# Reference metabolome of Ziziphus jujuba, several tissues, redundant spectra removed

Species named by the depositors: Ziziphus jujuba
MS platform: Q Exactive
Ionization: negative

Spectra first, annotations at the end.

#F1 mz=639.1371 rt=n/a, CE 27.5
m/z 300.0277 | int 999 | ion C15H8O7-• / m/z 639.1370 | int 699 | ion C31H27O15- (precursor) / m/z 271.0246 | int 603 / m/z 301.0347 | int 475 / m/z 463.0883 | int 375 | ion C21H19O12- (loss of C10H8O3) / m/z 255.0297 | int 302 / m/z 61.9883 | int 257 / m/z 59.0138 | int 204 | ion C2H3O2- / m/z 151.0040 | int 126 / m/z 88.9882 | int 124 | ion C2HO4- / m/z 243.0299 | int 116 | ion C13H7O5- / m/z 116.9288 | int 115 / m/z 71.0139 | int 99 | ion C3H3O2- / m/z 161.0247 | int 86 | ion C9H5O3- / m/z 272.0292 | int 71 / m/z 178.9987 | int 60 / m/z 101.0245 | int 52 | ion C4H5O3- / m/z 89.0246 | int 49 | ion C3H5O3-
#F2 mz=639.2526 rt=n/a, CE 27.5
m/z 183.1392 | int 999 | ion C11H19O2- / m/z 639.2513 | int 901 | ion C27H43O17- (precursor) / m/z 477.1975 | int 602 | ion C21H33O12- (loss of C6H10O5) / m/z 61.9883 | int 316 / m/z 579.2296 | int 288 | ion C25H39O15- (loss of C2H4O2) / m/z 59.0138 | int 257 | ion C2H3O2- / m/z 71.0139 | int 241 | ion C3H3O2- / m/z 113.0247 | int 215 | ion C5H5O3- / m/z 165.1287 | int 209 | ion C11H17O- / m/z 85.0296 | int 202 | ion C4H5O2- / m/z 75.0088 | int 165 | ion C2H3O3- / m/z 415.1972 | int 150 | ion C20H31O9- / m/z 88.9882 | int 131 | ion C2HO4- / m/z 227.1287 | int 122 | ion C12H19O4- / m/z 249.0611 | int 114 | ion C9H13O8- / m/z 99.0090 | int 104 | ion C4H3O3- / m/z 101.0247 | int 90 | ion C4H5O3- / m/z 89.0245 | int 89 | ion C3H5O3-
#F3 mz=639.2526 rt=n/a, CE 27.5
m/z 183.1392 | int 999 | ion C11H19O2- / m/z 639.2513 | int 901 | ion C27H43O17- (precursor) / m/z 477.1975 | int 602 | ion C21H33O12- (loss of C6H10O5) / m/z 61.9883 | int 316 / m/z 579.2296 | int 288 | ion C25H39O15- (loss of C2H4O2) / m/z 59.0138 | int 257 | ion C2H3O2- / m/z 71.0139 | int 241 | ion C3H3O2- / m/z 113.0247 | int 215 | ion C5H5O3- / m/z 165.1287 | int 209 | ion C11H17O- / m/z 85.0296 | int 202 | ion C4H5O2- / m/z 75.0088 | int 165 | ion C2H3O3- / m/z 415.1972 | int 150 | ion C20H31O9- / m/z 88.9882 | int 131 | ion C2HO4- / m/z 227.1287 | int 122 | ion C12H19O4- / m/z 249.0611 | int 114 | ion C9H13O8- / m/z 99.0090 | int 104 | ion C4H3O3- / m/z 101.0247 | int 90 | ion C4H5O3- / m/z 89.0245 | int 89 | ion C3H5O3-

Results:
F1 (639.1371): The ion is C31H27O15-.
F2 (639.2526): The ion is C27H43O17-. Confidence 0.99.
F3 (639.2526): The ion is C27H43O17-.
